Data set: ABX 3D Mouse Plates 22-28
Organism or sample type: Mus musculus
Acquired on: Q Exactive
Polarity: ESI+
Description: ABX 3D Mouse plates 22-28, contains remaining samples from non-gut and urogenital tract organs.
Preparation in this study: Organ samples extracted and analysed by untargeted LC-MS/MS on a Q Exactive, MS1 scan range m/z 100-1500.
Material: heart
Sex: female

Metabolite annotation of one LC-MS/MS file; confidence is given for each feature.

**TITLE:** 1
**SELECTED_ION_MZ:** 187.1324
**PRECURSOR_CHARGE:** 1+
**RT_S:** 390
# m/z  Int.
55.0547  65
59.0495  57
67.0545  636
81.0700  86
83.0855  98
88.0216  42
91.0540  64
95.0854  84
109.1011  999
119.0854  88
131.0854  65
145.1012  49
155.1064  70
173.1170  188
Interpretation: C10H19O3+; most likely C10H18O3 as [M+H]+. No structure assigned.
Peak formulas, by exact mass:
  m/z 55.0547 C4H7+ (loss of C6H12O3)
  m/z 59.0495 C3H7O+ (loss of C7H12O2)
  m/z 67.0545 C5H7+ (loss of C5H12O3)
  m/z 81.0700 C6H9+ (loss of C4H10O3)
  m/z 83.0855 C6H11+ (loss of C4H8O3)
  m/z 91.0540 C7H7+ (loss of C3H12O3)
  m/z 95.0854 C7H11+ (loss of C3H8O3)
  m/z 109.1011 C8H13+ (loss of C2H6O3)
  m/z 119.0854 C9H11+ (loss of CH8O3)
  m/z 155.1064 C9H15O2+ (loss of CH4O)
  m/z 173.1170 C9H17O3+ (loss of CH2)
Structure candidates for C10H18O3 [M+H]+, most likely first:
  Methyl 9-oxononanoate, COC(=O)CCCCCCCC=O (0.17)
  none of these (0.83)

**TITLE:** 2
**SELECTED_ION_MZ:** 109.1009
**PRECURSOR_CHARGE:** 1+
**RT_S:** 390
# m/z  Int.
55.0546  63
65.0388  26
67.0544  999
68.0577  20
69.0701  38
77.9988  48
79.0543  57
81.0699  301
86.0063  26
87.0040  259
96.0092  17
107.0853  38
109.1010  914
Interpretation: Ion formula C8H13+; adduct and structure open.
Peak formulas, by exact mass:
  m/z 55.0546 C4H7+ (loss of C4H6)
  m/z 67.0544 C5H7+ (loss of C3H6)
  m/z 79.0543 C6H7+ (loss of C2H6)
  m/z 81.0699 C6H9+ (loss of C2H4)
  m/z 109.1010 precursor

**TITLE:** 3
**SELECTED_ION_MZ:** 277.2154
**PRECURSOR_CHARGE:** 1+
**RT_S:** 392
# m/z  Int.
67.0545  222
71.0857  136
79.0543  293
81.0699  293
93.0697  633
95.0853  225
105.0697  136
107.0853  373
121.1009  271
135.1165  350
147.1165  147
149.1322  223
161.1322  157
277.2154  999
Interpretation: Ion formula C18H29O2+; adduct and structure open.
Peak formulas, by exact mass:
  m/z 67.0545 C5H7+
  m/z 71.0857 C5H11+
  m/z 79.0543 C6H7+ (loss of C12H22O2)
  m/z 81.0699 C6H9+ (loss of C12H20O2)
  m/z 93.0697 C7H9+ (loss of C11H20O2)
  m/z 95.0853 C7H11+ (loss of C11H18O2)
  m/z 105.0697 C8H9+ (loss of C10H20O2)
  m/z 107.0853 C8H11+ (loss of C10H18O2)
  m/z 121.1009 C9H13+ (loss of C9H16O2)
  m/z 135.1165 C10H15+ (loss of C8H14O2)
  m/z 147.1165 C11H15+ (loss of C7H14O2)
  m/z 149.1322 C11H17+ (loss of C7H12O2)
  m/z 161.1322 C12H17+ (loss of C6H12O2)
  m/z 277.2154 precursor

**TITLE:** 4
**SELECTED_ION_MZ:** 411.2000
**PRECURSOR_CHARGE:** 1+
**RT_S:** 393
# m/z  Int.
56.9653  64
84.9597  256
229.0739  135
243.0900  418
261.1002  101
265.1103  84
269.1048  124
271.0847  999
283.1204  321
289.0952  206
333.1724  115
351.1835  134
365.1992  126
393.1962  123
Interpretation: No confident match or formula.

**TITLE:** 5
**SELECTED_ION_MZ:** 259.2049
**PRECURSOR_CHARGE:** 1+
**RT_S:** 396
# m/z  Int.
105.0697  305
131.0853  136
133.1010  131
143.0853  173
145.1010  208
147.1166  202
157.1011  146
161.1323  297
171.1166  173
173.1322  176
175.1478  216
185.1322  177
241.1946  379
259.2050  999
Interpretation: Ion formula C18H27O+; adduct and structure open.
Peak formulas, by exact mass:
  m/z 105.0697 C8H9+ (loss of C10H18O)
  m/z 131.0853 C10H11+ (loss of C8H16O)
  m/z 133.1010 C10H13+ (loss of C8H14O)
  m/z 143.0853 C11H11+ (loss of C7H16O)
  m/z 145.1010 C11H13+ (loss of C7H14O)
  m/z 147.1166 C11H15+ (loss of C7H12O)
  m/z 157.1011 C12H13+ (loss of C6H14O)
  m/z 161.1323 C12H17+ (loss of C6H10O)
  m/z 171.1166 C13H15+ (loss of C5H12O)
  m/z 173.1322 C13H17+ (loss of C5H10O)
  m/z 175.1478 C13H19+ (loss of C5H8O)
  m/z 185.1322 C14H17+ (loss of C4H10O)
  m/z 241.1946 C18H25+ (loss of H2O)
  m/z 259.2050 precursor

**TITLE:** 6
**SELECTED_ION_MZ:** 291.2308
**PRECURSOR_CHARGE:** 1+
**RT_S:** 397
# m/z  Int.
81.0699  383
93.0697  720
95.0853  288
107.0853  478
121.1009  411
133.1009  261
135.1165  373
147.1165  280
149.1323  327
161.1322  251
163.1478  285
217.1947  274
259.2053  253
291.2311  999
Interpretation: Ion formula C19H31O2+; adduct and structure open. Likely class: Fatty Acyls.
Peak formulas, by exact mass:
  m/z 81.0699 C6H9+
  m/z 93.0697 C7H9+ (loss of C12H22O2)
  m/z 95.0853 C7H11+ (loss of C12H20O2)
  m/z 107.0853 C8H11+ (loss of C11H20O2)
  m/z 121.1009 C9H13+ (loss of C10H18O2)
  m/z 133.1009 C10H13+ (loss of C9H18O2)
  m/z 135.1165 C10H15+ (loss of C9H16O2)
  m/z 147.1165 C11H15+ (loss of C8H16O2)
  m/z 149.1323 C11H17+ (loss of C8H14O2)
  m/z 161.1322 C12H17+ (loss of C7H14O2)
  m/z 163.1478 C12H19+ (loss of C7H12O2)
  m/z 217.1947 C16H25+ (loss of C3H6O2)
  m/z 259.2053 C18H27O+ (loss of CH4O)
  m/z 291.2311 precursor

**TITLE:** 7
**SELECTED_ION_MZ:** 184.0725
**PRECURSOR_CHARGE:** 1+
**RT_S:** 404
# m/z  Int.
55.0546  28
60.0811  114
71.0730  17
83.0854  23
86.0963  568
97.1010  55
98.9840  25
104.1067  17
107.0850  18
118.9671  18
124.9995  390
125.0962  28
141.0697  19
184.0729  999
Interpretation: Ion formula C5H15NO4P+; adduct and structure open. Likely class: Organonitrogen compounds.
Peak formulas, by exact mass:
  m/z 55.0546 C4H7+ (loss of CH8NO4P)
  m/z 60.0811 C3H10N+ (loss of C2H5O4P)
  m/z 86.0963 C5H12N+ (loss of H3PO4)
  m/z 98.9840 H4O4P+ (loss of C5H11N)
  m/z 124.9995 C2H6O4P+ (loss of C3H9N)
  m/z 184.0729 precursor

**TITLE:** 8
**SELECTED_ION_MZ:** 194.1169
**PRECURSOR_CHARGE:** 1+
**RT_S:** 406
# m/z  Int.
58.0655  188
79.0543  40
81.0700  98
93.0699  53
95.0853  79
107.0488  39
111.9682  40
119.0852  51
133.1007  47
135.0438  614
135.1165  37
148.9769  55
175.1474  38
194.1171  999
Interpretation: Ion formula C11H16NO2+; adduct and structure open.
Peak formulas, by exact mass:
  m/z 58.0655 C3H8N+ (loss of C8H8O2)
  m/z 79.0543 C6H7+ (loss of C5H9NO2)
  m/z 81.0700 C6H9+ (loss of C5H7NO2)
  m/z 93.0699 C7H9+ (loss of C4H7NO2)
  m/z 95.0853 C7H11+ (loss of C4H5NO2)
  m/z 107.0488 C7H7O+ (loss of C4H9NO)
  m/z 119.0852 C9H11+ (loss of C2H5NO2)
  m/z 133.1007 C10H13+ (loss of CH3NO2)
  m/z 135.0438 C8H7O2+ (loss of C3H9N)
  m/z 135.1165 C10H15+ (loss of CHNO2)
  m/z 194.1171 precursor
Structure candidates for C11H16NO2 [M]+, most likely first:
  (4-carboxyphenyl)methyl-trimethylazanium, C[N+](C)(C)Cc1ccc(C(=O)O)cc1 (0.30)
  none of these (0.70)

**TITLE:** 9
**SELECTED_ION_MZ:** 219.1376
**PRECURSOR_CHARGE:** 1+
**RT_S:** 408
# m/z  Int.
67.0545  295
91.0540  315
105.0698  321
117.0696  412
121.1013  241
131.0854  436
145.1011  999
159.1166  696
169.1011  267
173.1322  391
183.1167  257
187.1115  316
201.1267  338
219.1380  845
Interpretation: Ion formula C14H19O2+; adduct and structure open.
Peak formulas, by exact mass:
  m/z 67.0545 C5H7+ (loss of C9H12O2)
  m/z 91.0540 C7H7+ (loss of C7H12O2)
  m/z 105.0698 C8H9+ (loss of C6H10O2)
  m/z 117.0696 C9H9+ (loss of C5H10O2)
  m/z 121.1013 C9H13+ (loss of C5H6O2)
  m/z 131.0854 C10H11+ (loss of C4H8O2)
  m/z 145.1011 C11H13+ (loss of C3H6O2)
  m/z 159.1166 C12H15+ (loss of C2H4O2)
  m/z 169.1011 C13H13+ (loss of CH6O2)
  m/z 173.1322 C13H17+ (loss of CH2O2)
  m/z 183.1167 C14H15+ (loss of 2 H2O)
  m/z 187.1115 C13H15O+ (loss of CH4O)
  m/z 201.1267 C14H17O+ (loss of H2O)
  m/z 219.1380 precursor

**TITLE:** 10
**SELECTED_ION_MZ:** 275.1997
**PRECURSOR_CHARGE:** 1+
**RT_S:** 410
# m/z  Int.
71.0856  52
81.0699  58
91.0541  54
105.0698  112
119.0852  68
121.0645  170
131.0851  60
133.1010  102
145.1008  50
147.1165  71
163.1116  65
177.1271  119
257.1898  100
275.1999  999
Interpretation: Ion formula C18H27O2+; adduct and structure open.
Peak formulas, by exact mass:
  m/z 71.0856 C5H11+
  m/z 81.0699 C6H9+ (loss of C12H18O2)
  m/z 91.0541 C7H7+ (loss of C11H20O2)
  m/z 105.0698 C8H9+ (loss of C10H18O2)
  m/z 119.0852 C9H11+ (loss of C9H16O2)
  m/z 121.0645 C8H9O+ (loss of C10H18O)
  m/z 131.0851 C10H11+ (loss of C8H16O2)
  m/z 133.1010 C10H13+ (loss of C8H14O2)
  m/z 145.1008 C11H13+ (loss of C7H14O2)
  m/z 147.1165 C11H15+ (loss of C7H12O2)
  m/z 163.1116 C11H15O+ (loss of C7H12O)
  m/z 177.1271 C12H17O+ (loss of C6H10O)
  m/z 257.1898 C18H25O+ (loss of H2O)
  m/z 275.1999 precursor

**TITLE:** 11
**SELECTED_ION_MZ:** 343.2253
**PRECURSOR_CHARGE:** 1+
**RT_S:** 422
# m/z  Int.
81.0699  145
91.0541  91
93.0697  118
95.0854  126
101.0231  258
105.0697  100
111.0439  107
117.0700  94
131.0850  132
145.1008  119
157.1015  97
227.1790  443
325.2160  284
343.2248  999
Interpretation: Ion formula C22H31O3+; adduct and structure open. May be an in-source fragment.
Peak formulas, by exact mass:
  m/z 81.0699 C6H9+
  m/z 91.0541 C7H7+
  m/z 93.0697 C7H9+
  m/z 95.0854 C7H11+
  m/z 101.0231 C4H5O3+
  m/z 105.0697 C8H9+
  m/z 111.0439 C6H7O2+
  m/z 117.0700 C9H9+
  m/z 131.0850 C10H11+
  m/z 145.1008 C11H13+ (loss of C11H18O3)
  m/z 157.1015 C12H13+ (loss of C10H18O3)
  m/z 227.1790 C17H23+ (loss of C5H8O3)
  m/z 325.2160 C22H29O2+ (loss of H2O)
  m/z 343.2248 precursor

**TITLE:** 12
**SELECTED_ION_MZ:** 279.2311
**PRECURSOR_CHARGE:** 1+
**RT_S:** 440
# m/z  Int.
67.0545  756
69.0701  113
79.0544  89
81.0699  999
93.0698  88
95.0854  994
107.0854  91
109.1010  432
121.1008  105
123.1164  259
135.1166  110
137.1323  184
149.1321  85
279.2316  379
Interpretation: Ion formula C18H31O2+; adduct and structure open. Likely class: Fatty Acyls.
Peak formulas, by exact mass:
  m/z 67.0545 C5H7+
  m/z 69.0701 C5H9+
  m/z 79.0544 C6H7+
  m/z 81.0699 C6H9+ (loss of C12H22O2)
  m/z 93.0698 C7H9+ (loss of C11H22O2)
  m/z 95.0854 C7H11+ (loss of C11H20O2)
  m/z 107.0854 C8H11+ (loss of C10H20O2)
  m/z 109.1010 C8H13+ (loss of C10H18O2)
  m/z 121.1008 C9H13+ (loss of C9H18O2)
  m/z 123.1164 C9H15+ (loss of C9H16O2)
  m/z 135.1166 C10H15+ (loss of C8H16O2)
  m/z 137.1323 C10H17+ (loss of C8H14O2)
  m/z 149.1321 C11H17+ (loss of C7H14O2)
  m/z 279.2316 precursor

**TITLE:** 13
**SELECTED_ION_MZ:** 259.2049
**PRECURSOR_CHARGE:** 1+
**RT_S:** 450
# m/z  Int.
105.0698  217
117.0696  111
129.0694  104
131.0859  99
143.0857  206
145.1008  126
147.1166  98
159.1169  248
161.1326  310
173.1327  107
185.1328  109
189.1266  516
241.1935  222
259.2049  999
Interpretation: Ion formula C18H27O+; adduct and structure open. Likely class: Fatty Acyls.
Peak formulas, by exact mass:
  m/z 105.0698 C8H9+ (loss of C10H18O)
  m/z 117.0696 C9H9+ (loss of C9H18O)
  m/z 129.0694 C10H9+ (loss of C8H18O)
  m/z 131.0859 C10H11+ (loss of C8H16O)
  m/z 143.0857 C11H11+ (loss of C7H16O)
  m/z 145.1008 C11H13+ (loss of C7H14O)
  m/z 147.1166 C11H15+ (loss of C7H12O)
  m/z 159.1169 C12H15+ (loss of C6H12O)
  m/z 161.1326 C12H17+ (loss of C6H10O)
  m/z 173.1327 C13H17+ (loss of C5H10O)
  m/z 185.1328 C14H17+ (loss of C4H10O)
  m/z 189.1266 C13H17O+ (loss of C5H10)
  m/z 259.2049 precursor

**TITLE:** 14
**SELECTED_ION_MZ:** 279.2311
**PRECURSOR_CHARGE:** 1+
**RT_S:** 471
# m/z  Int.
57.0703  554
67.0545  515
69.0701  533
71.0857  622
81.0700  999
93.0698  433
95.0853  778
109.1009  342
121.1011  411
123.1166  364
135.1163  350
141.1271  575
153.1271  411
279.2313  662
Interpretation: Ion formula C18H31O2+; adduct and structure open.
Peak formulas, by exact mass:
  m/z 57.0703 C4H9+
  m/z 67.0545 C5H7+
  m/z 69.0701 C5H9+
  m/z 71.0857 C5H11+
  m/z 81.0700 C6H9+ (loss of C12H22O2)
  m/z 93.0698 C7H9+ (loss of C11H22O2)
  m/z 95.0853 C7H11+ (loss of C11H20O2)
  m/z 109.1009 C8H13+ (loss of C10H18O2)
  m/z 121.1011 C9H13+ (loss of C9H18O2)
  m/z 123.1166 C9H15+ (loss of C9H16O2)
  m/z 135.1163 C10H15+ (loss of C8H16O2)
  m/z 141.1271 C9H17O+ (loss of C9H14O)
  m/z 153.1271 C10H17O+ (loss of C8H14O)
  m/z 279.2313 precursor

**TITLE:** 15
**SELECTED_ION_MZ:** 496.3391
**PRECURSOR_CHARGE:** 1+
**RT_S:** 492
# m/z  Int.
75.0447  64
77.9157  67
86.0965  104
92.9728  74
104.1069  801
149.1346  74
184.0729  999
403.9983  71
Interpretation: Lipid: LPC 16:0 (C24H50NO7P, [M+H]+).
Peak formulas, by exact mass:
  m/z 75.0447 C3H7O2+
  m/z 86.0965 C5H12N+
  m/z 92.9728 CH2O3P+
  m/z 104.1069 C5H14NO+
  m/z 184.0729 C5H15NO4P+

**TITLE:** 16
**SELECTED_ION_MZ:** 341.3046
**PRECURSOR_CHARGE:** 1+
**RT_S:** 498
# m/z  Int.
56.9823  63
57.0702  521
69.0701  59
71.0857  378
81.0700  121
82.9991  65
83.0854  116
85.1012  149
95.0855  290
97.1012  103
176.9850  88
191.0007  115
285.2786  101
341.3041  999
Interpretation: Ion formula C21H41O3+; adduct and structure open. Likely class: Glycerolipids.
Peak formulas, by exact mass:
  m/z 57.0702 C4H9+
  m/z 69.0701 C5H9+
  m/z 71.0857 C5H11+
  m/z 81.0700 C6H9+
  m/z 83.0854 C6H11+
  m/z 85.1012 C6H13+
  m/z 95.0855 C7H11+
  m/z 97.1012 C7H13+
  m/z 285.2786 C18H37O2+ (loss of C3H4O)
  m/z 341.3041 precursor

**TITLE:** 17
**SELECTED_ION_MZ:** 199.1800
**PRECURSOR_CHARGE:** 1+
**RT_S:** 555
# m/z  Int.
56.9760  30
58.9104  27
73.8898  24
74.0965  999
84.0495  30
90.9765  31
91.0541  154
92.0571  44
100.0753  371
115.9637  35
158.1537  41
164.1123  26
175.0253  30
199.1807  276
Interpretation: C11H23N2O+; most likely C11H22N2O as [M+H]+. No structure assigned.
Peak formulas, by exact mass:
  m/z 74.0965 C4H12N+ (loss of C7H11NO)
  m/z 91.0541 C7H7+ (loss of C4H16N2O)
  m/z 100.0753 C5H10NO+ (loss of C6H13N)
  m/z 158.1537 C9H20NO+ (loss of C2H3N)
  m/z 199.1807 precursor
Structure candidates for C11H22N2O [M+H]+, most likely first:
  3-cyclohexyl-1,1-diethylurea, CCN(CC)C(=O)NC1CCCCC1 (0.20)
  none of these (0.80)
